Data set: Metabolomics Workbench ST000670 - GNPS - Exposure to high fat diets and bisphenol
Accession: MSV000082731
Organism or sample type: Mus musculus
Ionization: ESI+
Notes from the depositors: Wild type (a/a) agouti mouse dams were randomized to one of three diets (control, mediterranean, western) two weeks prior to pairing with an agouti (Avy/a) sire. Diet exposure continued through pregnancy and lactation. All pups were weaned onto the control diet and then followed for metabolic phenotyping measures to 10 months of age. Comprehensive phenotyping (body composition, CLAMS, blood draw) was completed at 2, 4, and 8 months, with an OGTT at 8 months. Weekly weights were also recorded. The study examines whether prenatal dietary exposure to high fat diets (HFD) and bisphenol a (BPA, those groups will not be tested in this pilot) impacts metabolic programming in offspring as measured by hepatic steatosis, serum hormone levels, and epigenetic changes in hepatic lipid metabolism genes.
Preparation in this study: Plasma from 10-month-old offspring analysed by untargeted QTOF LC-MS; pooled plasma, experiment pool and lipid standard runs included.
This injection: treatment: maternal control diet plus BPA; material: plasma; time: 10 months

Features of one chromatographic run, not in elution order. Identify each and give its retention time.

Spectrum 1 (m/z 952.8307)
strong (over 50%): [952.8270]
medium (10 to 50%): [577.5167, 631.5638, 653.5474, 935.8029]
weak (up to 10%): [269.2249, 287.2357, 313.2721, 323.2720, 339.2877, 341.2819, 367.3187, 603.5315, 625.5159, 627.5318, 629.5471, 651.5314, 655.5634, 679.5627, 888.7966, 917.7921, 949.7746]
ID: [M+NH4]+ of TG 58:6, C61H106O6 (rule-based lipid annotation). Observed at 10.7 min.
Annotated peaks: 952.8270 = C61H110NO6+ precursor | 935.8029 = C61H107O6+ loss of NH3 | 917.7921 = C61H105O5+ loss of H2O + NH3 | 888.7966 = C56H106NO6+ loss of C5H4 | 679.5627 = C45H75O4+ | 655.5634 = C43H75O4+ | 653.5474 = C43H73O4+ | 651.5314 = C43H71O4+ | 631.5638 = C41H75O4+ | 629.5471 = C41H73O4+ | 627.5318 = C41H71O4+ | 625.5159 = C41H69O4+ | 603.5315 = C39H71O4+ | 577.5167 = C37H69O4+ | 367.3187 = C23H43O3+ | 341.2819 = C24H37O+ | 339.2877 = C21H39O3+ | 323.2720 = C24H35+ | 313.2721 = C19H37O3+ | 287.2357 = C20H31O+

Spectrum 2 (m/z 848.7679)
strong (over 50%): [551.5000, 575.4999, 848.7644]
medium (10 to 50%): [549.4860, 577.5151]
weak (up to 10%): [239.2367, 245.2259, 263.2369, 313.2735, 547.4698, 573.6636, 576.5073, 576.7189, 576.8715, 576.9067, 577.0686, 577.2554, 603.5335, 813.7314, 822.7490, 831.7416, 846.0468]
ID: Level 3: TG 50:2 | C53H98O6 | [M+NH4]+. Observed at 10.4 min.
Annotated peaks: 848.7644 = C53H102NO6+ precursor | 831.7416 = C53H99O6+ loss of NH3 | 603.5335 = C39H71O4+ | 577.5151 = C37H69O4+ | 575.4999 = C37H67O4+ | 551.5000 = C35H67O4+ | 549.4860 = C35H65O4+ | 313.2735 = C19H37O3+ | 263.2369 = C18H31O+

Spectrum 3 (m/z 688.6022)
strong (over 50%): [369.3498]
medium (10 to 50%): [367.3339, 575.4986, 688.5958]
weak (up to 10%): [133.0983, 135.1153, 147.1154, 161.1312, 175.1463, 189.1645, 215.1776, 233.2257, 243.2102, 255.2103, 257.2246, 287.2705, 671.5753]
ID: cholesteryl ester; CE 20:5; C47H74O2; [M+NH4]+. Observed at 10.5 min.
Annotated peaks: 688.5958 = C47H78NO2+ precursor | 369.3498 = C27H45+ | 367.3339 = C27H43+

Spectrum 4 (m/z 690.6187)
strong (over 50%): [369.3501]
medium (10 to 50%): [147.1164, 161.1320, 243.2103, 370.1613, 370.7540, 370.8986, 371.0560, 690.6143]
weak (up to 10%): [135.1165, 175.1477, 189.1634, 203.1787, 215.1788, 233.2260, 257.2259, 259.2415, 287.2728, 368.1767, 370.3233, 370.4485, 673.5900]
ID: CE 20:4, C47H76O2, [M+NH4]+; cholesteryl ester by its class-specific fragments. Observed at 10.6 min.
Annotated peaks: 690.6143 = C47H80NO2+ precursor | 673.5900 = C47H77O2+ loss of NH3 | 369.3501 = C27H45+ | 287.2728 = C21H35+ | 259.2415 = C19H31+ | 257.2259 = C19H29+ | 243.2103 = C18H27+ | 233.2260 = C17H29+ | 215.1788 = C16H23+ | 203.1787 = C15H23+ | 189.1634 = C14H21+ | 175.1477 = C13H19+ | 161.1320 = C12H17+ | 147.1164 = C11H15+ | 135.1165 = C10H15+

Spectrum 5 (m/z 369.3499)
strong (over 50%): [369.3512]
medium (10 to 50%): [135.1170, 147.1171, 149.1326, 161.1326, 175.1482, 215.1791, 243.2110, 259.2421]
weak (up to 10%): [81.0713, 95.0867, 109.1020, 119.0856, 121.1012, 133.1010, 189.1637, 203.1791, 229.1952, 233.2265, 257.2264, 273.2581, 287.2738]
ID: Composition C27H45+; not identified further. Observed at 10.7 min.
Annotated peaks: 369.3512 = C27H45+ precursor | 287.2738 = C21H35+ loss of C6H10 | 273.2581 = C20H33+ loss of C7H12 | 259.2421 = C19H31+ | 257.2264 = C19H29+ | 243.2110 = C18H27+ | 233.2265 = C17H29+ | 229.1952 = C17H25+ | 215.1791 = C16H23+ | 203.1791 = C15H23+ | 189.1637 = C14H21+ | 175.1482 = C13H19+ | 161.1326 = C12H17+ | 149.1326 = C11H17+ | 147.1171 = C11H15+ | 135.1170 = C10H15+ | 133.1010 = C10H13+ | 121.1012 = C9H13+ | 119.0856 = C9H11+ | 109.1020 = C8H13+

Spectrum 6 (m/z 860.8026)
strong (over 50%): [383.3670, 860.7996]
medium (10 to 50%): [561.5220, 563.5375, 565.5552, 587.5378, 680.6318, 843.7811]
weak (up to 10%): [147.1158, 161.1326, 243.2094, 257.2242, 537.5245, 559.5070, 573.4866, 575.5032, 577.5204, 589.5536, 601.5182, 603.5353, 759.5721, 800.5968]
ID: Ion C55H106NO5+, likely [M+NH4]+ of C55H102O5; structure open. Observed at 10.9 min.
Annotated peaks: 860.7996 = C55H106NO5+ precursor | 843.7811 = C55H103O5+ loss of NH3 | 603.5353 = C39H71O4+ | 589.5536 = C39H73O3+ | 587.5378 = C39H71O3+ | 577.5204 = C37H69O4+ | 565.5552 = C37H73O3+ | 563.5375 = C37H71O3+ | 561.5220 = C37H69O3+ | 383.3670 = C28H47+

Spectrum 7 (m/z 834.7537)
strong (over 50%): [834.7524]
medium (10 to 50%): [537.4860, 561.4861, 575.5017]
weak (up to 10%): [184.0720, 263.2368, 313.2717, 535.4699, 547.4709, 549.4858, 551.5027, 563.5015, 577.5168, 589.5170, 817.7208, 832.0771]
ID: Lipid: TG 49:2 (C52H96O6, [M+NH4]+). Observed at 10.3 min.
Annotated peaks: 834.7524 = C52H100NO6+ precursor | 577.5168 = C37H69O4+ | 575.5017 = C37H67O4+ | 563.5015 = C36H67O4+ | 561.4861 = C36H65O4+ | 549.4858 = C35H65O4+ | 537.4860 = C34H65O4+ | 535.4699 = C34H63O4+

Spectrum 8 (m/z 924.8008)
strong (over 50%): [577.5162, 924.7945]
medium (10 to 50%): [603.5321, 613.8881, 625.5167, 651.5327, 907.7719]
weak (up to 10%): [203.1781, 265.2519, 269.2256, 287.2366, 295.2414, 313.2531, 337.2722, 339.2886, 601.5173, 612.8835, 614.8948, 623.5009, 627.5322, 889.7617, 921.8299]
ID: Level 3: TG 56:6 | C59H102O6 | [M+NH4]+. Observed at 10.5 min.
Annotated peaks: 924.7945 = C59H106NO6+ precursor | 907.7719 = C59H103O6+ loss of NH3 | 651.5327 = C43H71O4+ | 627.5322 = C41H71O4+ | 625.5167 = C41H69O4+ | 623.5009 = C41H67O4+ | 603.5321 = C39H71O4+ | 577.5162 = C37H69O4+ | 339.2886 = C21H39O3+ | 313.2531 = C22H33O+ | 287.2366 = C20H31O+

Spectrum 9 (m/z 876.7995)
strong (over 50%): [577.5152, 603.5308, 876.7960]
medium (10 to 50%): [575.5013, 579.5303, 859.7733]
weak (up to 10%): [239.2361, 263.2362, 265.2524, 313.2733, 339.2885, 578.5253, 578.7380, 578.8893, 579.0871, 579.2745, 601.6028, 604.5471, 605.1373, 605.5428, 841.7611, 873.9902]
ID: [M+NH4]+ of TG 52:2, C55H102O6 (rule-based lipid annotation). Observed at 10.7 min.
Annotated peaks: 876.7960 = C55H106NO6+ precursor | 859.7733 = C55H103O6+ loss of NH3 | 603.5308 = C39H71O4+ | 579.5303 = C37H71O4+ | 577.5152 = C37H69O4+ | 575.5013 = C37H67O4+ | 265.2524 = C18H33O+

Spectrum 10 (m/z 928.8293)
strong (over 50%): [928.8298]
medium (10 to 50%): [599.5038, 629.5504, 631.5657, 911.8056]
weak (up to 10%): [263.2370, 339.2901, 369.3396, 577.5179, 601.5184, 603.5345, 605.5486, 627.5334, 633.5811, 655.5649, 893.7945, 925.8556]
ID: Level 3: TG 56:4 | C59H106O6 | [M+NH4]+. Observed at 10.8 min.
Annotated peaks: 928.8298 = C59H110NO6+ precursor | 911.8056 = C59H107O6+ loss of NH3 | 655.5649 = C43H75O4+ | 631.5657 = C41H75O4+ | 629.5504 = C41H73O4+ | 627.5334 = C41H71O4+ | 605.5486 = C39H73O4+ | 603.5345 = C39H71O4+ | 601.5184 = C39H69O4+ | 599.5038 = C39H67O4+ | 577.5179 = C37H69O4+

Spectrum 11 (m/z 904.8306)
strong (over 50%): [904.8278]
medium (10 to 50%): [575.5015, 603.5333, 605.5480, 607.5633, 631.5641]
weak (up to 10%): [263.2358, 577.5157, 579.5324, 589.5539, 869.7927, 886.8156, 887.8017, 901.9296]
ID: triacylglycerol; TG 54:2; C57H106O6; [M+NH4]+. Observed at 10.9 min.
Annotated peaks: 904.8278 = C57H110NO6+ precursor | 887.8017 = C57H107O6+ loss of NH3 | 886.8156 = C57H108NO5+ loss of H2O | 631.5641 = C41H75O4+ | 607.5633 = C39H75O4+ | 605.5480 = C39H73O4+ | 603.5333 = C39H71O4+ | 589.5539 = C39H73O3+ | 579.5324 = C37H71O4+ | 577.5157 = C37H69O4+ | 575.5015 = C37H67O4+

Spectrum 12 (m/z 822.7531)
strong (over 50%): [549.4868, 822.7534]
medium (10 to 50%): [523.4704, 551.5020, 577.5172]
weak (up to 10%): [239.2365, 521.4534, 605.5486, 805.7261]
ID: [M+NH4]+ of TG 48:1, C51H96O6 (rule-based lipid annotation). Observed at 10.4 min.
Annotated peaks: 822.7534 = C51H100NO6+ precursor | 577.5172 = C37H69O4+ | 551.5020 = C35H67O4+ | 549.4868 = C35H65O4+ | 523.4704 = C33H63O4+

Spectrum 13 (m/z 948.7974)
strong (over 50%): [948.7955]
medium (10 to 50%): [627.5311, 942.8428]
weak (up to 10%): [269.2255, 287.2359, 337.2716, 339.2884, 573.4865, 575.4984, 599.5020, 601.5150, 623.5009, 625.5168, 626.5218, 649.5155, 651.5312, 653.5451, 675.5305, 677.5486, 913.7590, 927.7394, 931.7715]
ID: Lipid: TG 58:8 (C61H102O6, [M+NH4]+). Observed at 10.3 min.
Annotated peaks: 948.7955 = C61H106NO6+ precursor | 931.7715 = C61H103O6+ loss of NH3 | 913.7590 = C61H101O5+ loss of H2O + NH3 | 677.5486 = C45H73O4+ | 675.5305 = C45H71O4+ | 653.5451 = C43H73O4+ | 651.5312 = C43H71O4+ | 649.5155 = C43H69O4+ | 627.5311 = C41H71O4+ | 625.5168 = C41H69O4+ | 623.5009 = C41H67O4+ | 601.5150 = C39H69O4+ | 599.5020 = C39H67O4+ | 575.4984 = C37H67O4+ | 573.4865 = C37H65O4+ | 339.2884 = C21H39O3+ | 337.2716 = C21H37O3+ | 287.2359 = C20H31O+ | 269.2255 = C20H29+

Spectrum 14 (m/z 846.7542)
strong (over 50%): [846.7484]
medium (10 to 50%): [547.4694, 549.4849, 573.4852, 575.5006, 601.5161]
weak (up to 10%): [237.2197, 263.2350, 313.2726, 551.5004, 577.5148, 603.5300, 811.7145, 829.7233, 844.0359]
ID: triacylglycerol; TG 50:3; C53H96O6; [M+NH4]+. Sum composition; the individual chains are not resolved. Observed at 10.2 min.
Annotated peaks: 846.7484 = C53H100NO6+ precursor | 829.7233 = C53H97O6+ loss of NH3 | 601.5161 = C39H69O4+ | 577.5148 = C37H69O4+ | 575.5006 = C37H67O4+ | 573.4852 = C37H65O4+ | 551.5004 = C35H67O4+ | 549.4849 = C35H65O4+ | 547.4694 = C35H63O4+

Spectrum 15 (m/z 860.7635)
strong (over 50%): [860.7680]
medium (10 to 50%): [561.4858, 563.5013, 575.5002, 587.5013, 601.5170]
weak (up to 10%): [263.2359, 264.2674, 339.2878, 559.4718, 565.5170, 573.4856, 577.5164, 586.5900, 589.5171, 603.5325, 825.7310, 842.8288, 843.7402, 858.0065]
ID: Level 3: TG 51:3 | C54H98O6 | [M+NH4]+. Observed at 10.4 min.
Annotated peaks: 860.7680 = C54H102NO6+ precursor | 843.7402 = C54H99O6+ loss of NH3 | 603.5325 = C39H71O4+ | 601.5170 = C39H69O4+ | 589.5171 = C38H69O4+ | 587.5013 = C38H67O4+ | 577.5164 = C37H69O4+ | 575.5002 = C37H67O4+ | 573.4856 = C37H65O4+ | 563.5013 = C36H67O4+ | 561.4858 = C36H65O4+

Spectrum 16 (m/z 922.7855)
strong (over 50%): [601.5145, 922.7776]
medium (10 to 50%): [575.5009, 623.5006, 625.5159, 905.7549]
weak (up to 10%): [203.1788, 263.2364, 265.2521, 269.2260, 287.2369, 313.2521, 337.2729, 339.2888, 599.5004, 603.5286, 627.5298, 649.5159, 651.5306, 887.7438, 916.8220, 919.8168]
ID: Lipid: TG 56:7 (C59H100O6, [M+NH4]+). Observed at 10.3 min.
Annotated peaks: 922.7776 = C59H104NO6+ precursor | 905.7549 = C59H101O6+ loss of NH3 | 649.5159 = C43H69O4+ | 625.5159 = C41H69O4+ | 623.5006 = C41H67O4+ | 601.5145 = C39H69O4+ | 599.5004 = C39H67O4+ | 575.5009 = C37H67O4+ | 339.2888 = C21H39O3+ | 337.2729 = C21H37O3+ | 287.2369 = C20H31O+ | 269.2260 = C20H29+ | 203.1788 = C15H23+

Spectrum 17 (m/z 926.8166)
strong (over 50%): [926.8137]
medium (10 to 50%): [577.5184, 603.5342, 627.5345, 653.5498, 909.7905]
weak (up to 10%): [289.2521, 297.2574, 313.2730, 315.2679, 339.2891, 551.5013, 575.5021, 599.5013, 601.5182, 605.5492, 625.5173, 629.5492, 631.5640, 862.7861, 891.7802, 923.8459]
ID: triacylglycerol; TG 56:5; C59H104O6; [M+NH4]+. Observed at 10.6 min.
Annotated peaks: 926.8137 = C59H108NO6+ precursor | 909.7905 = C59H105O6+ loss of NH3 | 891.7802 = C59H103O5+ loss of H2O + NH3 | 862.7861 = C54H104NO6+ loss of C5H4 | 653.5498 = C43H73O4+ | 631.5640 = C41H75O4+ | 629.5492 = C41H73O4+ | 627.5345 = C41H71O4+ | 625.5173 = C41H69O4+ | 605.5492 = C39H73O4+ | 603.5342 = C39H71O4+ | 601.5182 = C39H69O4+ | 599.5013 = C39H67O4+ | 577.5184 = C37H69O4+ | 575.5021 = C37H67O4+ | 339.2891 = C21H39O3+ | 315.2679 = C22H35O+ | 289.2521 = C20H33O+

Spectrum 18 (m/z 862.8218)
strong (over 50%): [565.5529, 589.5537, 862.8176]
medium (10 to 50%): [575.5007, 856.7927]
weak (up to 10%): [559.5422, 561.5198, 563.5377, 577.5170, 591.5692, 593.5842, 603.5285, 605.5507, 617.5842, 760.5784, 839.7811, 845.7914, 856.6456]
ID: Level 3: C55H104O5 | [M+NH4]+ | TG O-52:2 or isomer. Observed at 11.1 min.
Annotated peaks: 862.8176 = C55H108NO5+ precursor | 591.5692 = C39H75O3+ | 565.5529 = C37H73O3+ | 563.5377 = C37H71O3+ | 561.5198 = C37H69O3+

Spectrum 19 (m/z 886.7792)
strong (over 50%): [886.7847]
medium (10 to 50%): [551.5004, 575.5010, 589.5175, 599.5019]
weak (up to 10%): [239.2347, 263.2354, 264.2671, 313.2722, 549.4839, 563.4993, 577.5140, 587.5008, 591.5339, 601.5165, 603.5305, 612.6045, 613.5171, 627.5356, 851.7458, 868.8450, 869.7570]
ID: Level 3: TG 53:4 | C56H100O6 | [M+NH4]+. Only the total of carbons and double bonds is known. Observed at 10.4 min.
Annotated peaks: 886.7847 = C56H104NO6+ precursor | 869.7570 = C56H101O6+ loss of NH3 | 612.6045 = C42H78NO+ | 603.5305 = C39H71O4+ | 601.5165 = C39H69O4+ | 599.5019 = C39H67O4+ | 591.5339 = C38H71O4+ | 589.5175 = C38H69O4+ | 587.5008 = C38H67O4+ | 577.5140 = C37H69O4+ | 575.5010 = C37H67O4+ | 551.5004 = C35H67O4+ | 549.4839 = C35H65O4+
